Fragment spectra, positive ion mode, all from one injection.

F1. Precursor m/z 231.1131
115.0541	54	C9H7+
117.0575	66
118.0662	88
130.0651	151	C9H8N+ indolylmethyl (quinolinium)
131.0675	51
142.0651	106	C10H8N+
143.0735	921	C10H9N+•
144.0793	226
146.0597	118	C9H8NO+
154.0645	117	C11H8N+
155.0710	83
156.0805	187	C11H10N+
157.0890	199	C11H11N+•
158.0964	999	C11H12N+
159.0989	146
167.0730	123	C12H9N+•
168.0803	599	C12H10N+
169.0869	138
-> C13H14N2O2, seen as [M+H]+. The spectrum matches Tetrahydroharman-3-carboxylic acid, OC(=O)C1Cc2c([nH]c3ccccc23)C(C)N1 (MSI level 2). (Alkaloids and derivatives > Harmala alkaloids). Eluted at 1.7 min.

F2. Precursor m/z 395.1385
92.0482	62
93.0572	122	C6H7N+•
99.0452	158
108.0448	281	C6H6NO+
117.0558	197
122.0707	91	C6H8N3+
124.0399	73	C6H6NO2+
124.0867	389	C6H10N3+
156.0121	686	C6H6NO2S+
186.0323	156	C6H8N3O2S+
204.0432	999
208.0979	72	C11H14NO3+
210.1088	66	C6H16N3O5+
215.1248	74
224.0900	95
272.0584	249	C11H14NO5S+
279.0888	105	C15H11N4O2+
395.1380	640	precursor
-> Ion C17H23N4O5S+, likely [M+H]+ of C17H22N4O5S; structure open. Likely class: Benzene and substituted derivatives. Eluted at 2.7 min.
Candidates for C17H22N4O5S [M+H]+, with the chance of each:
Cc1cc(C)nc(NS(=O)(=O)c2ccc(NC3CC(O)C(CO)O3)cc2)n1 (in silico) (17%)
none of these (83%)

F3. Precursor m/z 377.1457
117.0561	10
172.0875	190	C10H10N3+
173.0883	24
190.0974	14	C10H12N3O+
198.0659	43	C11H8N3O+
200.0813	56	C11H10N3O+
214.0933	10
216.0777	164	C11H10N3O2+
217.0795	20
218.0932	16	C11H12N3O2+
243.0874	999
244.0900	120
245.0936	14
316.1242	19
359.1317	44
377.1461	241	precursor
-> Putatively Riboflavin (C17H20N4O6, [M+H]+): Cc1cc2nc3c(O)nc(=O)nc-3n(CC(O)C(O)C(O)CO)c2cc1C. (Pteridines and derivatives). Eluted at 2.8 min.

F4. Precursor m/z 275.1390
84.0828	86
94.0740	45
102.0922	64	C5H12NO+
120.0804	48	C8H10N+
130.0658	999	C9H8N+
131.0705	128
155.0622	72
156.0822	50
157.0766	186	C10H9N2+
169.0759	217	C11H9N2+
170.0814	84
172.1122	821	C12H14N+
173.1135	140
181.0634	42
196.0966	91	C10H14NO3+
211.1224	296	C14H15N2+
229.1333	96	C14H17N2O+
257.1281	180	C15H17N2O2+
-> Ion C15H19N2O3+, likely [M+H]+ of C15H18N2O3; structure open. Eluted at 2.9 min.

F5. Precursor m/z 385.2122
103.0509	63	C3H7N2O2+
107.0516	74
121.0632	127
121.0942	48
130.0668	49
149.0589	210	C9H9O2+
150.0638	68
196.1142	65
197.1193	81
199.0977	65	C10H15O4+
219.1489	62	C13H19N2O+
220.1326	999	C13H18NO2+
221.1377	229
222.1420	53
224.0970	58
237.1596	357	C13H21N2O2+
289.1831	45
385.2098	85	precursor
-> Ion formula C22H29N2O4+; adduct and structure open. Eluted at 3.8 min.

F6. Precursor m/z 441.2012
89.0435	15
117.0361	33
145.0282	365	C9H5O2+
146.0312	75
149.0645	27
159.1132	13
177.0550	999	C10H9O3+ feruloyl acylium
178.0573	102
183.1060	23
201.1020	11
207.0995	11
248.1288	26
265.1538	74	C14H21N2O3+ from *NCCCCNC(=O)C=Cc1ccc(O)c(OC)c1
266.1563	13
285.0974	13
310.1757	12
369.2392	11
439.1725	17
-> Diferuloyl putrescine, COc1cc(C=CC(=O)NCCCCNC(=O)C=Cc2ccc(O)c(OC)c2)ccc1O; C24H28N2O6, [M+H]+. No standard was run. Likely class: Cinnamic acids and derivatives. Eluted at 4.1 min.
Candidates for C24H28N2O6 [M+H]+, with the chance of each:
Diferuloyl putrescine, COc1cc(C=CC(=O)NCCCCNC(=O)C=Cc2ccc(O)c(OC)c2)ccc1O (93%)
none of these (7%)

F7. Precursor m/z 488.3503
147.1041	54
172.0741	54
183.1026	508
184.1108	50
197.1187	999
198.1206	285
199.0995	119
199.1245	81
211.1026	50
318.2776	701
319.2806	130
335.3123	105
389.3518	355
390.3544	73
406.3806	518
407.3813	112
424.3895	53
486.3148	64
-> Not annotated. Eluted at 4.4 min.

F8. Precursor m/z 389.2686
119.0874	302
145.1008	470	C11H13+
157.1010	425	C12H13+
159.1184	361
169.1020	367	C13H13+
171.1152	324
183.1171	444	C14H15+
197.1306	480
199.1470	410
209.1311	284
211.1484	528	C16H19+
225.1646	472	C17H21+
239.1817	268
245.1533	427	C16H21O2+
261.1819	257
335.2378	347	C24H31O+
353.2487	999	C24H33O2+
371.2574	574	C24H35O3+
-> Ion formula C24H37O4+; adduct and structure open. Likely class: Steroids and steroid derivatives. Eluted at 4.7 min.

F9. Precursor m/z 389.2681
143.0849	274	C11H11+
145.1013	325	C11H13+
157.1008	345	C12H13+
169.1015	267	C13H13+
171.1161	255	C13H15+
185.1327	297	C14H17+
197.1314	344
199.1475	335	C15H19+
209.1318	386	C16H17+
211.1498	292
225.1627	373
227.1432	424	C16H19O+
235.1485	423
245.1529	382	C16H21O2+
271.1679	297
317.2256	448	C24H29+
335.2369	944	C24H31O+
353.2466	999	C24H33O2+
-> Ion formula C24H37O4+; adduct and structure open. Likely class: Steroids and steroid derivatives. Eluted at 4.9 min.

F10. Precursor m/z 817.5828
145.1013	26
159.1162	54	C12H15+
161.1313	38
199.1467	19
213.1623	29
255.2112	21
309.2593	24
319.2430	19
337.2529	111	C24H33O+
338.2568	33
343.2647	35
355.2630	999	C24H35O2+
356.2663	249
357.2700	23
373.2730	692	C24H37O3+
374.2779	182
391.2827	171	C24H39O4+
392.2858	68
-> Ion formula C48H81O10+; adduct and structure open. Likely class: Steroids and steroid derivatives. Eluted at 5.0 min.
Candidates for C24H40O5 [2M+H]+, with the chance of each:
cholic acid, CC(CCC(=O)O)C1CCC2C3C(O)CC4CC(O)CCC4(C)C3CC(O)C12C (30%)
none of these (70%)

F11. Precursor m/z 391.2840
107.0874	189
121.1021	232	C9H13+
133.1020	412	C10H13+
135.1166	185	C10H15+
145.1013	330	C11H13+
147.1167	216	C11H15+
157.1009	237	C12H13+
159.1168	911	C12H15+
161.1324	213	C12H17+
173.1325	214	C13H17+
177.1276	241	C12H17O+
185.1298	222
187.1461	172
213.1626	252
337.2518	275	C24H33O+
355.2626	999	C24H35O2+
356.2632	173
373.2723	210	C24H37O3+
-> Ion formula C24H39O4+; adduct and structure open. Likely class: Steroids and steroid derivatives. Eluted at 5.0 min.

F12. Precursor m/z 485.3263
133.1016	365	C10H13+
145.1006	336	C11H13+
147.1166	308	C11H15+
149.1327	306	C11H17+
159.1180	488	C12H15+
161.1327	458	C12H17+
163.1503	325
173.1321	957	C13H17+
175.1488	442	C13H19+
183.1039	306
187.1481	441	C14H19+
189.1639	418	C14H21+
197.1185	444	C11H17O3+
201.1637	687	C15H21+
213.1126	999	C11H17O4+
219.1377	385	C14H19O2+
233.1528	299	C15H21O2+
467.3138	356	C30H43O4+
-> Ion formula C30H45O5+; adduct and structure open. Eluted at 5.0 min.

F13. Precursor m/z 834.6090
245.1529	14
337.2523	38
355.2626	999	C24H35O2+
356.2662	237
357.2698	32
373.2729	922	C24H37O3+
374.2763	229
375.2792	30
391.2828	83	C24H39O4+
392.2884	21
426.3203	270	C24H44NO5+
427.3233	68
428.3279	11
431.2753	32
799.5668	15
817.5812	34
818.5851	22
-> Ion formula C48H84NO10+; adduct and structure open. Likely class: Steroids and steroid derivatives. Eluted at 5.2 min.

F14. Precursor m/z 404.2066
91.0555	28
93.0709	220	C7H9+
94.0742	41
103.0535	54	C8H7+
105.0700	999	C8H9+
105.1063	11
106.0731	63
111.0445	65	C6H7O2+
112.0463	20
117.0525	12
119.0488	14
121.0649	810	C8H9O+
122.0685	56
129.0539	41	C6H9O3+
147.0638	24
153.0336	12
179.0224	13
203.0179	11
-> Ion C22H30NO6+, likely [M+NH4]+ of C22H26O6; structure open. Eluted at 5.3 min.
Candidates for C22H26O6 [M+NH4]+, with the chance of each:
Cc1ccc(C2OC3COC(c4ccc(C)cc4)OC3C(C(O)CO)O2)cc1 (46%)
Cc1ccc(C2OCC(C(O)C(O)C3COC(c4ccc(C)cc4)O3)O2)cc1 (8%)
Cc1ccccc1C1OC2COC(c3ccccc3C)OC2C(C(O)CO)O1 (5%)
Cc1ccc(C2OCC(C3OC(c4ccc(C)cc4)OC3C(O)CO)O2)cc1 (5%)
none of these (36%)

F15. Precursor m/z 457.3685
121.1022	122	C9H13+
133.1008	142	C10H13+
135.1184	167
147.1149	203
149.0950	113
157.1011	141	C12H13+
161.1314	188
168.0912	259
173.1309	214
175.1490	167	C13H19+
177.1648	125	C13H21+
182.0948	150	C10H14O3+•
183.1025	999	C10H15O3+
189.1639	182	C14H21+
201.1649	164	C15H21+
203.1789	137	C15H23+
219.1715	127
421.3448	113	C30H45O+
-> Ion formula C30H49O3+; adduct and structure open. Eluted at 5.6 min.

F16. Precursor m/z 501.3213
145.1008	397	C11H13+
149.0962	738	C10H13O+
159.1166	491	C12H15+
161.1326	318	C12H17+
173.1324	576	C13H17+
175.1483	999	C13H19+
185.1325	838	C14H17+
187.1485	689	C14H19+
199.1483	522	C15H19+
201.1634	442	C15H21+
227.1276	382	C12H19O4+
231.1382	512	C15H19O2+
233.1532	622	C15H21O2+
245.1531	348	C16H21O2+
419.2943	424	C29H39O2+
437.3044	466	C29H41O3+
455.3149	578	C29H43O4+
483.3090	546	C30H43O5+
-> Ion formula C30H45O6+; adduct and structure open. Eluted at 5.6 min.

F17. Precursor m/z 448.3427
80.0618	16
103.0541	24
107.0460	19
120.0809	999	C8H10N+
121.0859	58
121.0988	42
131.0495	23
149.0597	53	C9H9O2+
166.0858	535	C9H12NO2+
167.0913	114
179.0349	15
179.1130	14
203.9636	14
225.0335	14
265.2494	18
273.8940	14
373.2156	22
384.3342	17
-> Ion formula C27H46NO4+; adduct and structure open. Likely class: Carboxylic acids and derivatives. Eluted at 7.2 min.

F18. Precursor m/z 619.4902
289.9420	12
321.2398	999	C18H34NaO3+
322.2437	169
323.2456	17
331.9555	14
351.9615	12
393.9690	38
413.9760	30
415.9719	25
455.9886	36
475.9946	38
477.9886	57
540.0054	203
541.0125	18
558.0176	66
-> Ion formula C36H68NaO6+; adduct and structure open. Eluted at 7.3 min.

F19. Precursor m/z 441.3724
95.0867	447
107.0870	487
121.1022	465	C9H13+
135.1168	835	C10H15+
136.0762	733
147.1159	476
161.1325	859	C12H17+
163.1483	999	C12H19+
175.1492	890	C13H19+
177.1634	465	C13H21+
187.1477	490	C14H19+
189.1635	670	C14H21+
201.1639	602	C15H21+
203.1794	891	C15H23+
215.1788	833	C16H23+
217.1958	420	C16H25+
229.1940	700
423.3638	455	C30H47O+
-> Ion formula C30H49O2+; adduct and structure open. Likely class: Prenol lipids. Eluted at 7.3 min.

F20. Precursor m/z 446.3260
119.0486	209	C8H7O+
123.0446	196	C7H7O2+
123.0782	64
136.0757	738	C8H10NO+
137.0765	77
147.0443	75	C9H7O2+
151.0756	764	C9H11O2+
165.0549	999	C9H9O3+
166.0576	75
177.0931	117
182.0812	347	C9H12NO3+
183.0869	69
189.0914	60	C12H13O2+
191.1068	247	C12H15O2+
199.1132	57
205.1231	147	C13H17O2+
412.3373	72
430.3443	214
-> Ion formula C27H44NO4+; adduct and structure open. Likely class: Carboxylic acids and derivatives. Eluted at 7.6 min.

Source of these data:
Organism or sample type: Mus musculus
MS platform: impact
Extract: methanol-water (1:1)
Method: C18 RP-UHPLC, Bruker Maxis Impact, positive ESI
Material: caecum tissue
Health: healthy
Project: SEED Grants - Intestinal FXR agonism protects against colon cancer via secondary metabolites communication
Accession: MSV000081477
